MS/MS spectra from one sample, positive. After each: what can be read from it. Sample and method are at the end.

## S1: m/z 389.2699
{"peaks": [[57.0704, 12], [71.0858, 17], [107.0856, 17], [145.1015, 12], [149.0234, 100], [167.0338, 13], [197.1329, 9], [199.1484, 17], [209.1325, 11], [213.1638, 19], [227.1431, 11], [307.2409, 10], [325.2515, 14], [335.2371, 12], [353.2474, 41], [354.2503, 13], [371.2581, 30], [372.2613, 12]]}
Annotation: Ion formula C24H37O4+; adduct and structure open. May be an in-source fragment. (p = 1.00). Elutes at 3.7 min.
Peak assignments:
  371.2581: C24H35O3+ (H2O lost)
  353.2474: C24H33O2+ (2 H2O lost)
  335.2371: C24H31O+ (3 H2O lost)
  325.2515: C23H33O+ (CH2O2 + H2O lost)
  307.2409: C23H31+ (CH6O4 lost)
  227.1431: C16H19O+ (C8H18O3 lost)
  213.1638: C16H21+ (C8H16O4 lost)
  209.1325: C16H17+ (C8H20O4 lost)
  199.1484: C15H19+ (C9H18O4 lost)
  197.1329: C15H17+ (C9H20O4 lost)
  167.0338: C8H7O4+
  149.0234: C8H5O3+
  145.1015: C11H13+
  107.0856: C8H11+
  71.0858: C5H11+
  57.0704: C4H9+

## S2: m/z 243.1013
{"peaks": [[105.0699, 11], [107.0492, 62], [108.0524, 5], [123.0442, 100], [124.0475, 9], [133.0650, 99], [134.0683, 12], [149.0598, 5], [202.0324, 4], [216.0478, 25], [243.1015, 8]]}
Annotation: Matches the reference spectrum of Equol. Formula C15H14O3, ion [M+H]+, structure Oc1ccc(C2COc3cc(O)ccc3C2)cc1. Elutes at 3.7 min.
Peak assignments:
  243.1015: precursor
  149.0598: C9H9O2+ (C6H6O lost)
  133.0650: C9H9O+ (C6H6O2 lost)
  123.0442: C7H7O2+ (C8H8O lost)
  107.0492: C7H7O+ hydroxybenzyl
  105.0699: C8H9+ (C7H6O3 lost)

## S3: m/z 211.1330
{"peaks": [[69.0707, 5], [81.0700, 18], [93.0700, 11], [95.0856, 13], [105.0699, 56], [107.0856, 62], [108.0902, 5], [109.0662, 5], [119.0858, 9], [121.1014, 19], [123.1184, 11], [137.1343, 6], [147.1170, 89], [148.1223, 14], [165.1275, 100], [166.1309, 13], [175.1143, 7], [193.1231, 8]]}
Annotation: C12H19O3+; most likely C12H18O3 as [M+H]+. No structure assigned. (p = 0.76). Elutes at 3.7 min.
Peak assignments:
  193.1231: C12H17O2+ (H2O lost)
  165.1275: C11H17O+ (CH2O2 lost)
  147.1170: C11H15+ (CH2O2 + H2O lost)
  123.1184: C9H15+ (C3H4O3 lost)
  121.1014: C9H13+ (C3H6O3 lost)
  119.0858: C9H11+ (C3H8O3 lost)
  109.0662: C7H9O+ (C5H10O2 lost)
  107.0856: C8H11+ (C4H8O3 lost)
  105.0699: C8H9+ (C4H10O3 lost)
  95.0856: C7H11+ (C5H8O3 lost)
  93.0700: C7H9+ (C5H10O3 lost)
  81.0700: C6H9+ (C6H10O3 lost)
  69.0707: C5H9+ (C7H10O3 lost)

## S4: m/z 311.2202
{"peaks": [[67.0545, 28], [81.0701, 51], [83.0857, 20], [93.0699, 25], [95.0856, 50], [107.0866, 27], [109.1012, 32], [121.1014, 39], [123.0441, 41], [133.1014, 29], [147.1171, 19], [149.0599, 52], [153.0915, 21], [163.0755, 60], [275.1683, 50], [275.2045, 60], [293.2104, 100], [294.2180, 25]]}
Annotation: Ion formula C18H31O4+; adduct and structure open. (p = 0.92). Elutes at 3.8 min.
Peak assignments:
  293.2104: C18H29O3+ (H2O lost)
  163.0755: C10H11O2+ (C8H20O2 lost)
  153.0915: C9H13O2+ (C9H18O2 lost)
  149.0599: C9H9O2+ (C9H22O2 lost)
  147.1171: C11H15+ (C7H16O4 lost)
  133.1014: C10H13+ (C8H18O4 lost)
  123.0441: C7H7O2+ (C11H24O2 lost)
  121.1014: C9H13+ (C9H18O4 lost)
  109.1012: C8H13+
  107.0866: C8H11+
  95.0856: C7H11+
  93.0699: C7H9+
  83.0857: C6H11+
  81.0701: C6H9+
  67.0545: C5H7+

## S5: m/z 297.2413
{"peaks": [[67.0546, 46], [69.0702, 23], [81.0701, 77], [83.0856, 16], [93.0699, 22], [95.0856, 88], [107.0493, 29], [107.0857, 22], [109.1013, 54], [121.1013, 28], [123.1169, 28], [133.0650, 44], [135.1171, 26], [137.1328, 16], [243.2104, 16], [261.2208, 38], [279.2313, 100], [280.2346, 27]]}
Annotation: Ion formula C18H33O3+; adduct and structure open. (p = 1.00). Elutes at 3.8 min.
Peak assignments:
  279.2313: C18H31O2+ (H2O lost)
  261.2208: C18H29O+ (2 H2O lost)
  243.2104: C18H27+ (3 H2O lost)
  137.1328: C10H17+ (C8H16O3 lost)
  135.1171: C10H15+ (C8H18O3 lost)
  133.0650: C9H9O+ (C9H24O2 lost)
  123.1169: C9H15+ (C9H18O3 lost)
  121.1013: C9H13+ (C9H20O3 lost)
  109.1013: C8H13+ (C10H20O3 lost)
  107.0857: C8H11+ (C10H22O3 lost)
  107.0493: C7H7O+ (C11H26O2 lost)
  95.0856: C7H11+
  93.0699: C7H9+
  83.0856: C6H11+
  81.0701: C6H9+
  69.0702: C5H9+
  67.0546: C5H7+

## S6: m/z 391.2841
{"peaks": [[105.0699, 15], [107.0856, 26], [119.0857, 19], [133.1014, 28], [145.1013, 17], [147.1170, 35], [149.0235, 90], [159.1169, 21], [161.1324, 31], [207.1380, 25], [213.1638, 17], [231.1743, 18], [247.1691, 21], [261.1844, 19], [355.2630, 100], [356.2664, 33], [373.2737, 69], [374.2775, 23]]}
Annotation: Ion formula C24H39O4+; adduct and structure open. Class: Steroids and steroid derivatives. (p = 1.00). Elutes at 3.8 min.
Peak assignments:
  373.2737: C24H37O3+ (H2O lost)
  355.2630: C24H35O2+ (2 H2O lost)
  261.1844: C17H25O2+ (C7H14O2 lost)
  247.1691: C16H23O2+ (C8H16O2 lost)
  231.1743: C16H23O+ (C8H16O3 lost)
  213.1638: C16H21+ (C8H18O4 lost)
  207.1380: C13H19O2+ (C11H20O2 lost)
  161.1324: C12H17+
  159.1169: C12H15+
  149.0235: C8H5O3+
  147.1170: C11H15+
  145.1013: C11H13+
  133.1014: C10H13+
  119.0857: C9H11+
  107.0856: C8H11+
  105.0699: C8H9+

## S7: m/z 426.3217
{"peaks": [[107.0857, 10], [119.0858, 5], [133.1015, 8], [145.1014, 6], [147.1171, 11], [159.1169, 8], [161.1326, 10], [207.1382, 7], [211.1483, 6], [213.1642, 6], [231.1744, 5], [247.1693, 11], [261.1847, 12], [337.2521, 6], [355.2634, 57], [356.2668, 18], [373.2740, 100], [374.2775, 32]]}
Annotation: [M+NH4]+ of C24H40O5: cholic acid, CC(CCC(=O)O)C1CCC2C3C(O)CC4CC(O)CCC4(C)C3CC(O)C12C, or an isomer much like it. Class: Steroids and steroid derivatives. (p = 0.90). Elutes at 3.8 min.
Possible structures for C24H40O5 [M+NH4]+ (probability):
  cholic acid, CC(CCC(=O)O)C1CCC2C3C(O)CC4CC(O)CCC4(C)C3CC(O)C12C, p=29%
  Muricholic acid, CC(CCC(=O)O)C1CCC2C3C(O)C(O)C4CC(O)CCC4(C)C3CCC12C, p=16%
  1,3,12-Trihydroxycholan-24-oic acid, CC(CCC(=O)O)C1CCC2C3CCC4CC(O)CC(O)C4(C)C3CC(O)C12C, p=5%
  avicholic acid, CC(CCC(=O)O)C1C(O)CC2C3C(O)CC4CC(O)CCC4(C)C3CCC21C, p=4%
  6a,12a-Dihydroxylithocholic acid, CC(CCC(=O)O)C1CCC2C3CC(O)C4CC(O)CCC4(C)C3CC(O)C12C, p=4%
  other, p=42%
Peak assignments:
  373.2740: C24H37O3+ (2 H2O + NH3 lost)
  355.2634: C24H35O2+ (H9NO3 lost)
  337.2521: C24H33O+ (H11NO4 lost)
  231.1744: C16H23O+ (C8H21NO4 lost)
  213.1642: C16H21+
  211.1483: C16H19+
  207.1382: C13H19O2+
  161.1326: C12H17+
  159.1169: C12H15+
  147.1171: C11H15+
  145.1014: C11H13+
  133.1015: C10H13+
  119.0858: C9H11+
  107.0857: C8H11+

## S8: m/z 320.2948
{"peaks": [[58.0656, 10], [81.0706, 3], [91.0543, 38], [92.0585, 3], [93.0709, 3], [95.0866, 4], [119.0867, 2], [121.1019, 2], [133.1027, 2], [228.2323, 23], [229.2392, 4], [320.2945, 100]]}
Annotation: C21H38NO+; most likely C21H38NO as [M]+. No structure assigned. Class: Benzene and substituted derivatives. (p = 0.91). Elutes at 3.9 min.
Possible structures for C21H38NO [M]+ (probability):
  benzyl-(12-hydroxydodecyl)-dimethylazanium, C[N+](C)(CCCCCCCCCCCCO)Cc1ccccc1, p=49%
  benzyl-(11-hydroxydodecyl)-dimethylazanium, CC(O)CCCCCCCCCC[N+](C)(C)Cc1ccccc1, p=8%
  benzyl-(2-hydroxydodecyl)-dimethylazanium, CCCCCCCCCCC(O)C[N+](C)(C)Cc1ccccc1, p=5%
  other, p=38%
Peak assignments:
  320.2945: precursor
  228.2323: C14H30NO+ (C7H8 lost)
  133.1027: C10H13+ (C11H25NO lost)
  121.1019: C9H13+ (C12H25NO lost)
  119.0867: C9H11+
  95.0866: C7H11+
  93.0709: C7H9+
  91.0543: C7H7+
  81.0706: C6H9+
  58.0656: C3H8N+

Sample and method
Sample origin: Mus musculus
Mass spectrometer: Q-Exactive
Preparation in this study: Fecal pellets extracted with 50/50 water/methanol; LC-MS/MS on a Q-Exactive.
Sample metadata: extract: 50/50 water/methanol; cage: 1; treatment: intermittent hypoxia (IHH); medium: high-fat diet; dose: 8 weeks; time: collection 1; material: feces; genotype: LDLR knockout; latitude and longitude as deposited: 32.84 N, 117.26 W; setting: In chamber
Project: Mouse Fecal Metabolites
Repository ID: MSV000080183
